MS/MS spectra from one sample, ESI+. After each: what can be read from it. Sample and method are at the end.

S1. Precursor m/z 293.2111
[55.055,31] C4H7+
[67.055,36] C5H7+
[69.070,30] C5H9+
[71.086,29] C5H11+
[81.070,61] C6H9+
[93.070,37] C7H9+
[95.049,45] C6H7O+
[95.086,66] C7H11+
[105.070,37] C8H9+
[107.086,54] C8H11+
[119.086,32] C9H11+
[123.081,29] C8H11O+
[133.101,36] C10H13+
[151.112,100] C10H15O+
[163.112,32] C11H15O+
[177.128,33] C12H17O+
[275.201,93] C18H27O2+ loss of H2O
[293.210,98] C18H29O3+ (precursor)
Assignment: The ion is C18H29O3+. Likely class: Fatty Acyls. RT = 199 s

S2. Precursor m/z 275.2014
[55.055,11] C4H7+
[67.055,23] C5H7+
[81.070,22] C6H9+
[91.054,25] C7H7+
[95.086,26] C7H11+
[105.070,42] C8H9+
[107.086,11] C8H11+
[109.101,22] C8H13+
[119.086,46] C9H11+
[131.086,20] C10H11+
[133.101,43] C10H13+
[145.102,22] C11H13+
[147.117,31] C11H15+
[210.951,12]
[228.962,10]
[232.928,22]
[241.143,20]
[275.200,100] C18H27O2+ (precursor)
Assignment: Formula only (level 4): ion C18H27O2+; adduct uncertain. Co-elutes with S1, which gives this ion as a fragment: possibly formed in the source. RT = 202 s

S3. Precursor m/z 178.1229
[58.066,20] C3H8N+
[59.073,2]
[73.029,2]
[91.054,10] C7H7+ loss of C4H9NO
[119.049,41] C8H7O+ loss of C3H9N
[120.053,4]
[178.123,100] C11H16NO+ (precursor)
Assignment: The ion is C11H16NO+. Likely class: Benzene and substituted derivatives. RT = 204 s.
Possible structures for C11H16NO [M]+ (probability): (3-formylphenyl)methyl-trimethylazanium, C[N+](C)(C)Cc1cccc(C=O)c1 (0.18); (2-formylphenyl)methyl-trimethylazanium, C[N+](C)(C)Cc1ccccc1C=O (0.18); trimethyl(phenacyl)azanium, C[N+](C)(C)CC(=O)c1ccccc1 (0.16); (4-formylphenyl)methyl-trimethylazanium, C[N+](C)(C)Cc1ccc(C=O)cc1 (0.04); other (0.44)

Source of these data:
Source: Mus musculus
Instrument: Q Exactive
Study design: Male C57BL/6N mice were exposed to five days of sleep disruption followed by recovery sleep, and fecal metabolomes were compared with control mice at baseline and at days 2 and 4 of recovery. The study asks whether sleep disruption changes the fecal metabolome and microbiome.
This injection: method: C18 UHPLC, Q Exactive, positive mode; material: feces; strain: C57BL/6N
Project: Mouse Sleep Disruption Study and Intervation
Keywords: Sleep Disruption
